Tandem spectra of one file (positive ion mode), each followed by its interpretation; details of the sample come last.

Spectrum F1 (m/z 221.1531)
m/z 57.0697 ... 61 "C4H9+" / 59.0490 ... 58 "C3H7O+" / 69.0696 ... 22 "C5H9+" / 87.0437 ... 75 "C4H7O2+" / 107.0851 ... 25 "C8H11+" / 109.1008 ... 33 "C8H13+" / 111.0800 ... 54 "C7H11O+" / 121.0642 ... 25 "C8H9O+" / 133.1006 ... 26 "C10H13+ (C4H8O2 lost)" / 135.0801 ... 23 "C9H11O+ (C5H10O lost)" / 135.1163 ... 21 "C10H15+ (C4H6O2 lost)" / 137.0957 ... 32 "C9H13O+ (C5H8O lost)" / 144.9816 ... 75 / 153.0906 ... 27 "C9H13O2+ (C5H8 lost)" / 161.1317 ... 25 "C12H17+ (C2H4O2 lost)" / 163.1113 ... 28 "C11H15O+ (C3H6O lost)" / 165.0904 ... 38 "C10H13O2+ (C4H8 lost)" / 175.1476 ... 43 "C13H19+ (CH2O2 lost)" / 193.1580 ... 64 "C13H21O+ (CO lost)" / 203.1423 ... 34 "C14H19O+ (H2O lost)" / 203.1787 ... 35 / 221.1530 ... 100 "C14H21O2+ (precursor)".
Identity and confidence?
The ion is C14H21O2+. It comes off at 9.1 min.

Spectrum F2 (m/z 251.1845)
m/z 57.0333 ... 8 "C3H5O+" / 59.0490 ... 100 "C3H7O+" / 71.0490 ... 4 "C4H7O+" / 73.0282 ... 21 "C3H5O2+" / 73.0646 ... 24 "C4H9O+" / 99.0802 ... 5 "C6H11O+" / 101.0594 ... 8 "C5H9O2+" / 117.0906 ... 13 "C6H13O2+" / 123.0801 ... 5 "C8H11O+" / 131.1063 ... 8 "C7H15O2+" / 147.1164 ... 5 "C11H15+" / 163.1112 ... 4 "C11H15O+ (CH12O4 lost)" / 191.1426 ... 4 / 205.1583 ... 5 / 215.1423 ... 4 / 233.1529 ... 11.
What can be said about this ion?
C12H27O5+; most likely C12H26O5 as [M+H]+. No structure assigned. It comes off at 9.1 min.

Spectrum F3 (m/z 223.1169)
m/z 57.0333 ... 4 "C3H5O+" / 59.0490 ... 18 "C3H7O+" / 73.0282 ... 100 "C3H5O2+" / 73.0645 ... 35 "C4H9O+" / 87.0438 ... 4 "C4H7O2+" / 89.0594 ... 64 "C4H9O2+" / 107.0699 ... 4 "C4H11O3+" / 131.1062 ... 8 "C7H15O2+ (C2H4O4 lost)" / 133.0855 ... 21 "C6H13O3+ (C3H6O3 lost)" / 147.9814 ... 5 / 149.0227 ... 7 / 195.1224 ... 9 "C8H19O5+ (CO lost)" / 200.9721 ... 5 / 205.1218 ... 6 / 205.1581 ... 5 / 207.0316 ... 14.
Best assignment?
C9H19O6+; most likely C9H18O6 as [M+H]+. No structure assigned. It comes off at 9.1 min.
Structure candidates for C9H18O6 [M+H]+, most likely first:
  2-[2-[2-(2-hydroxyethoxy)ethoxy]ethoxy]ethyl formate, O=COCCOCCOCCOCCO (0.50)
  not listed (0.50)

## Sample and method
Source: Archangium primigenium
Acquired on: Orbitrap Fusion
Method: Orbitrap Fusion
Title: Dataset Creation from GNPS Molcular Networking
Tags: Archangium
